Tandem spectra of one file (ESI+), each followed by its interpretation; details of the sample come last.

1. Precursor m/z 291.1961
57.0339=15 C3H5O+
81.0700=18 C6H9+
83.0493=17 C5H7O+
89.0599=26
93.0701=15 C7H9+
95.0859=16 C7H11+
101.0601=27 C5H9O2+
105.0701=13 C8H9+
107.0858=22 C8H11+
109.0651=29 C7H9O+
109.1015=18 C8H13+
111.0444=34 C6H7O2+
111.0807=14 C7H11O+
119.0859=17 C9H11+
121.1015=20 C9H13+
123.0808=19 C8H11O+
129.0547=29 C6H9O3+
135.0806=28 C9H11O+
137.0958=14 C9H13O+
145.1012=20 C11H13+
149.0961=18 C10H13O+
151.0757=17 C9H11O2+
155.0704=19 C8H11O3+
157.1013=16 C12H13+
161.0964=13 C11H13O+
163.1118=75 C11H15O+
163.1325=22 C8H19O3+
173.0810=68
189.1273=21 C13H17O+
191.1427=23 C13H19O+
215.1433=34 C15H19O+ (loss of C3H8O2)
231.1745=16 C16H23O+ (loss of C2H4O2)
233.1540=17 C15H21O2+ (loss of C3H6O)
255.1757=23 C18H23O+ (loss of 2 H2O)
273.1852=63 C18H25O2+ (loss of H2O)
291.1959=100 C18H27O3+ (precursor)
Call: Composition C18H27O3+; not identified further. Confidence 1.00. Eluted at 5.6 min.

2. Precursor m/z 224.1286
56.9425=1
58.0654=10 C3H8N+
60.0810=6 C3H10N+
72.9372=3
79.0543=6 C6H7+
90.9479=2
91.0544=3 C7H7+
93.0702=19 C7H9+
97.9690=2
113.9639=16
119.0493=4 C8H7O+
121.0649=15 C8H9O+
131.9742=5
141.9587=16
154.9904=1
155.9747=3
156.9828=1
159.9691=20
165.0546=34 C9H9O3+ (loss of C3H9N)
177.9562=2
182.9852=4
200.9721=4
224.1283=100 C12H18NO3+ (precursor)
Call: Composition C12H18NO3+; not identified further. Confidence 1.00. Eluted at 5.6 min.

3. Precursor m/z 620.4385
57.0702=52 C4H9+
74.0965=7
87.0444=17 C4H7O2+
89.0599=100 C4H9O2+
93.0701=3
97.0652=3
107.0705=3
111.0809=2
119.0855=2
121.0649=20 C8H9O+
123.0804=3
130.0859=2
130.1593=15
131.0703=6 C6H11O3+
133.0859=73 C6H13O3+
135.0802=3
147.0804=14 C10H11O+
149.0961=5 C10H13O+
163.1121=3
165.0913=15 C10H13O2+
175.0969=3
177.1124=21 C8H17O4+
191.1063=5 C12H15O2+
209.1177=6 C12H17O3+
221.1385=5 C10H21O5+
233.1902=27 C16H25O+
235.1331=2
253.1444=2
259.2054=3
277.2164=39 C18H29O2+
279.1601=2
321.2432=7 C20H33O3+
384.4443=2
491.2853=11 C24H43O10+
603.4106=29 C32H59O10+ (loss of NH3)
620.4384=20 C32H62NO10+ (precursor)
Call: Composition C32H62NO10+; not identified further. Confidence 1.00. Eluted at 5.6 min.

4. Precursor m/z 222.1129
58.0654=33 C3H8N+
59.0732=4
60.0810=2 C3H10N+
70.9418=1
87.0442=6 C4H7O2+
91.0545=9 C7H7+
111.9685=3
118.0415=3
119.0493=34 C8H7O+
135.0441=9 C8H7O2+ (loss of C4H9NO)
139.9241=2
139.9630=2
157.9349=1
157.9736=3
163.0390=12 C9H7O3+ (loss of C3H9N)
163.0757=3 C10H11O2+ (loss of C2H5NO)
178.1226=37 C11H16NO+ (loss of CO2)
222.1127=100 C12H16NO3+ (precursor)
Call: Composition C12H16NO3+; not identified further. Confidence 1.00. Eluted at 5.6 min.
Structure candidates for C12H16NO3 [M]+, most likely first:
  C[N+](C)(C)CC(=O)c1ccc(C(=O)O)cc1 (in silico), p=0.09
  C[N+](C)(C)C(C(=O)O)C(=O)c1ccccc1 (in silico), p=0.07
  not listed, p=0.84

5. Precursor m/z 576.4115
57.0701=53 C4H9+
73.0649=2
74.0965=11
87.0443=15 C4H7O2+
89.0599=100 C4H9O2+
97.0652=5 C6H9O+
99.0445=3
109.0652=3
113.0602=2
115.0756=2
121.0649=30 C8H9O+
123.0807=4
130.1590=13
131.0704=5 C6H11O3+
133.0859=69 C6H13O3+
135.0800=3
147.0804=13 C10H11O+
149.0962=4
163.1115=3
165.0910=22 C10H13O2+
167.1066=3
175.0969=4
177.1122=23 C8H17O4+
191.1062=3
209.1170=9 C12H17O3+
211.1331=4 C12H19O3+
221.1385=5 C10H21O5+
233.1899=31 C16H25O+
235.1326=3
253.1433=2
259.2065=4
277.2162=41 C18H29O2+
321.2440=8
447.2577=13 C22H39O9+
559.3843=33 C30H55O9+ (loss of NH3)
576.4136=17 C30H58NO9+ (precursor)
Call: Composition C30H58NO9+; not identified further. Confidence 1.00. Eluted at 5.6 min.

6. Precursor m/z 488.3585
57.0702=56 C4H9+
74.0965=35
87.0444=7 C4H7O2+
88.0759=2
89.0599=100
93.0700=6 C7H9+
97.0653=6 C6H9O+
99.0443=3
109.0651=4 C7H9O+
111.0807=3
113.0599=4
119.0493=2
121.0649=46 C8H9O+
123.0806=5 C8H11O+
130.1590=93
133.0859=68
135.0806=2
147.0805=14 C10H11O+
149.0961=4 C10H13O+
163.1120=3
165.0911=42 C10H13O2+
167.1071=3
169.0859=3
177.1124=19
177.1264=3
209.1174=18 C12H17O3+
233.1899=25 C16H25O+
253.1447=2
271.1545=5 C14H23O5+
277.2167=39
315.1811=3
321.2430=5
359.2070=69 C18H31O7+
419.1772=3
471.3321=54 C26H47O7+ (loss of NH3)
488.3567=8 C26H50NO7+ (precursor)
Call: Composition C26H50NO7+; not identified further. Confidence 1.00. Eluted at 5.6 min.

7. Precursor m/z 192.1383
58.0654=14 C3H8N+
105.0702=10 C8H9+ (loss of C4H9NO)
128.0194=2
133.0648=51 C9H9O+ (loss of C3H9N)
192.1382=100 C12H18NO+ (precursor)
Call: Composition C12H18NO+; not identified further. Confidence 0.91. Eluted at 5.6 min.
Structure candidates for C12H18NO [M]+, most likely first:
  (4-acetylphenyl)methyl-trimethylazanium, CC(=O)c1ccc(C[N+](C)(C)C)cc1, p=0.30
  not listed, p=0.70

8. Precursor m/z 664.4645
57.0702=51 C4H9+
73.0648=2
74.0964=4
87.0443=18 C4H7O2+
89.0599=100 C4H9O2+
97.0650=3
107.0705=3
111.0810=2
121.0649=16 C8H9O+
123.0804=3
130.1589=7
131.0704=7 C6H11O3+
133.0860=63 C6H13O3+
135.1167=2
147.0803=13 C10H11O+
149.0963=6 C10H13O+
163.1115=3
165.0910=10 C10H13O2+
167.1073=3
175.0969=4
177.1122=21 C8H17O4+
177.1265=4
191.1078=3
209.1172=5 C12H17O3+
211.1332=2
221.1391=6 C10H21O5+
233.1902=27 C16H25O+
235.1323=3
259.2063=3
277.2165=35 C18H29O2+
309.1911=2
321.2432=6 C20H33O3+
535.3129=4
647.4365=18 C34H63O11+ (loss of NH3)
664.4639=24 C34H66NO11+ (precursor)
Call: Composition C34H66NO11+; not identified further. Likely class: Benzene and substituted derivatives. Confidence 1.00. Eluted at 5.6 min.

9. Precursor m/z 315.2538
69.0700=18 C5H9+
81.0701=66 C6H9+
83.0493=26 C5H7O+
85.0650=13 C5H9O+
91.0546=21 C7H7+
93.0703=20 C7H9+
95.0858=57 C7H11+
97.0652=13 C6H9O+
97.1016=13 C7H13+
107.0858=24 C8H11+
109.1015=50 C8H13+
119.0857=23 C9H11+
121.1014=32 C9H13+
123.1171=41 C9H15+
125.0963=17 C8H13O+
127.0755=100 C7H11O2+
129.0913=18 C7H13O2+
133.1011=20 C10H13+
135.1170=32 C10H15+
137.0958=22 C9H13O+
137.1325=52 C10H17+
147.1173=18 C11H15+
149.1326=13 C11H17+
155.0704=17 C8H11O3+
159.1167=16 C12H15+
161.1331=17 C12H17+
173.1326=15 C13H17+
175.1485=17
187.1479=18
191.1796=20
193.0853=13
217.1943=14 C16H25+ (loss of C2H10O4)
243.2110=46 C18H27+ (loss of H8O4)
261.2219=30 C18H29O+ (loss of 3 H2O)
279.2323=49 C18H31O2+ (loss of 2 H2O)
297.2425=28 C18H33O3+ (loss of H2O)
Call: Ion C18H35O4+, likely [M+H]+ of C18H34O4; structure open. Confidence 0.85. Eluted at 5.6 min.

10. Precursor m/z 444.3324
57.0701=46 C4H9+
74.0965=37
88.0218=4
89.0599=70
93.0703=5 C7H9+
95.0859=2
97.0649=5 C6H9O+
109.0650=3
109.1014=2
111.0444=3
111.0807=4
113.0598=3
116.0532=9
121.0649=55 C8H9O+
123.0809=6 C8H11O+
125.0598=3
125.0964=3
130.1591=55
133.0859=51
135.0804=4
139.0754=4
147.0806=10 C10H11O+
149.0963=3
163.1121=3
165.0910=40 C10H13O2+
169.0857=3
177.1123=6
209.1172=15 C12H17O3+
227.1279=4 C12H19O4+
233.1907=17 C16H25O+
271.1545=3
277.2168=14
315.1807=100 C16H27O6+
321.2443=3
427.3051=37 C24H43O6+ (loss of NH3)
444.3331=3 C24H46NO6+ (precursor)
Call: Composition C24H46NO6+; not identified further. Confidence 0.98. Eluted at 5.7 min.

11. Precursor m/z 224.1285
56.9425=1
58.0654=9 C3H8N+
60.0810=5 C3H10N+
72.9372=3
79.0543=6 C6H7+
90.9480=1
91.0544=3 C7H7+
93.0702=20 C7H9+
97.9691=1
113.9639=12
119.0493=4 C8H7O+
121.0650=15 C8H9O+
131.9743=4
141.9587=13
153.9590=1
154.9902=1
155.9747=3
156.9827=1
159.9692=15
165.0546=34 C9H9O3+ (loss of C3H9N)
177.9563=2
182.9852=3
200.9722=4
206.1167=1
224.1283=100 C12H18NO3+ (precursor)
Call: Composition C12H18NO3+; not identified further. Confidence 1.00. Eluted at 5.7 min.

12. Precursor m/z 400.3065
57.0701=35 C4H9+
74.0965=47
83.0490=2
87.0441=3
89.0599=43
93.0704=5 C7H9+
95.0493=3
95.0856=2
97.0651=5 C6H9O+
99.0445=4
101.0602=2
107.0860=2
109.0649=3
109.1014=3
111.0808=3
113.0603=3
119.0496=3
119.0856=2
121.0649=45 C8H9O+
123.0804=7 C8H11O+
125.0963=3
130.1591=25
133.0860=22
137.0959=2
139.0751=4 C8H11O2+
147.0808=4
149.0963=3
165.0910=31 C10H13O2+
169.0864=2
177.1129=5
183.1012=5 C10H15O3+
209.1173=9 C12H17O3+
233.1901=5
271.1542=100 C14H23O5+
277.2162=6
383.2802=16 C22H39O5+ (loss of NH3)
Call: Composition C22H42NO5+; not identified further. Likely class: Benzene and substituted derivatives. Confidence 1.00. Eluted at 5.7 min.

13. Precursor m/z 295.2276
69.0335=18 C4H5O+
69.0699=25 C5H9+
71.0492=23 C4H7O+
81.0700=39 C6H9+
85.0650=28 C5H9O+
93.0702=34 C7H9+
95.0858=59 C7H11+
97.0651=21 C6H9O+
99.0808=21 C6H11O+
105.0702=17 C8H9+
107.0858=44 C8H11+
109.1014=53 C8H13+
113.0963=20 C7H13O+
119.0857=20 C9H11+
121.1013=34 C9H13+
123.0805=23 C8H11O+
123.1170=34 C9H15+
125.0962=100 C8H13O+
127.0754=18 C7H11O2+
127.1118=17 C8H15O+
133.1011=34 C10H13+
135.1168=31 C10H15+
137.0960=20 C9H13O+
139.1118=22 C9H15O+
143.1067=16 C8H15O2+
145.1013=16 C11H13+
147.1170=23 C11H15+
149.1326=19 C11H17+
151.1118=17 C10H15O+
172.1412=34
173.1325=35
191.1429=26 C13H19O+
201.1639=17 C15H21+ (loss of C3H10O3)
259.2062=33 C18H27O+ (loss of 2 H2O)
277.2167=48 C18H29O2+ (loss of H2O)
295.2273=68 C18H31O3+ (precursor)
Call: Composition C18H31O3+; not identified further. Confidence 1.00. Eluted at 5.7 min.

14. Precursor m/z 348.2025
55.0544=8 C4H7+
57.0338=13 C3H5O+
59.0493=10 C3H7O+
62.0601=5
67.0542=6 C5H7+
69.0698=8 C5H9+
71.0491=12 C4H7O+
73.0648=9 C4H9O+
74.0965=39
75.0441=5 C3H7O2+
81.0702=7 C6H9+
85.0649=16 C5H9O+
93.0699=5 C7H9+
95.0860=12 C7H11+
97.0651=70 C6H9O+
99.0444=100 C5H7O2+
99.0808=8 C6H11O+
101.0600=29 C5H9O2+
107.0855=5 C8H11+
109.0651=5 C7H9O+
109.1017=6 C8H13+
111.0808=7 C7H11O+
113.0599=29 C6H9O2+
114.0678=6
115.0756=18 C6H11O2+
119.0861=5 C9H11+
121.1015=7 C9H13+
123.0808=10 C8H11O+
123.1168=6 C9H15+
131.0704=39 C6H11O3+
137.0960=7 C9H13O+
141.0908=6 C8H13O2+
157.0859=28 C8H13O3+
163.1485=6 C12H19+
169.0862=8 C9H13O3+
281.2495=6
Call: Composition C16H30NO7+; not identified further. Confidence 0.96. Eluted at 5.7 min.

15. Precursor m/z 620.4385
57.0701=47 C4H9+
74.0967=4
87.0443=16 C4H7O2+
89.0599=100 C4H9O2+
93.0702=2
97.0651=3
99.0443=2
109.0651=2
121.0650=22 C8H9O+
123.0806=3
130.1591=6
131.0704=6 C6H11O3+
133.0860=64 C6H13O3+
135.0804=2
147.0805=11 C10H11O+
149.0963=3
163.1116=3
165.0912=16 C10H13O2+
167.1068=3
175.0963=3
177.1123=22 C8H17O4+
191.1065=3
209.1165=6 C12H17O3+
211.1334=2
221.1385=5 C10H21O5+
233.1903=24 C16H25O+
235.1327=2
259.2063=3
277.2165=36 C18H29O2+
303.2323=2
321.2421=7 C20H33O3+
491.2863=9 C24H43O10+
603.4102=23 C32H59O10+ (loss of NH3)
620.4370=18 C32H62NO10+ (precursor)
Call: Composition C32H62NO10+; not identified further. Confidence 1.00. Eluted at 5.7 min.

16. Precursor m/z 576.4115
57.0701=51 C4H9+
74.0965=7
87.0443=14 C4H7O2+
89.0599=100 C4H9O2+
93.0701=3
97.0652=5 C6H9O+
107.0708=2
115.0758=2
121.0649=26 C8H9O+
123.0803=3
130.1591=8
131.0701=5 C6H11O3+
133.0859=71 C6H13O3+
135.0806=3
147.0805=12 C10H11O+
149.0959=5 C10H13O+
163.1121=3
165.0911=20 C10H13O2+
167.1069=3
175.0967=2
177.1121=22 C8H17O4+
191.1066=4
209.1172=8 C12H17O3+
211.1332=2
221.1384=5 C10H21O5+
233.1902=28 C16H25O+
235.1340=2
259.2068=3
277.2164=36 C18H29O2+
321.2428=8
359.2063=2
447.2584=17 C22H39O9+
559.3842=33 C30H55O9+ (loss of NH3)
576.4111=19 C30H58NO9+ (precursor)
Call: Composition C30H58NO9+; not identified further. Confidence 1.00. Eluted at 5.7 min.

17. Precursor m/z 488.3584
57.0702=49 C4H9+
74.0965=21
87.0443=8 C4H7O2+
89.0599=100
93.0700=5 C7H9+
97.0651=8 C6H9O+
99.0444=4
109.0650=2
111.0807=3
113.0600=3
119.0857=2
121.0650=42 C8H9O+
121.1014=3
123.0808=6 C8H11O+
130.1591=39
133.0860=59
135.0805=2
147.0805=10 C10H11O+
149.0963=4
165.0912=36 C10H13O2+
167.1069=2
169.0860=3
177.1123=19
209.1172=14 C12H17O3+
233.1904=25 C16H25O+
253.1448=4
271.1542=3
277.2166=34
315.1801=3
321.2438=7
359.2070=61 C18H31O7+
401.1688=2
419.1774=3
471.3315=48 C26H47O7+ (loss of NH3)
Call: Composition C26H50NO7+; not identified further. Likely class: Benzene and substituted derivatives. Confidence 1.00. Eluted at 5.7 min.

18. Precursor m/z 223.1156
73.0648=5 C4H9O+
148.0340=3
151.0576=19 C9H11S+ (loss of C4H8O)
157.1011=6 C12H13+ (loss of CH6OS)
162.0497=4
163.0575=100 C10H11S+ (loss of C3H8O)
171.1168=3
172.1245=45 C13H16+•
176.0653=11 C11H12S+•
177.0731=62 C11H13S+ (loss of C2H6O)
190.0808=2
205.1045=26 C13H17S+ (loss of H2O)
223.1152=94 C13H19OS+ (precursor)
Call: Ion C13H19OS+, likely [M+H]+ of C13H18OS; structure open. Confidence 0.92. Eluted at 5.7 min.

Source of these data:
Study organism: Cyanobacteria
Instrument: Q Exactive
Study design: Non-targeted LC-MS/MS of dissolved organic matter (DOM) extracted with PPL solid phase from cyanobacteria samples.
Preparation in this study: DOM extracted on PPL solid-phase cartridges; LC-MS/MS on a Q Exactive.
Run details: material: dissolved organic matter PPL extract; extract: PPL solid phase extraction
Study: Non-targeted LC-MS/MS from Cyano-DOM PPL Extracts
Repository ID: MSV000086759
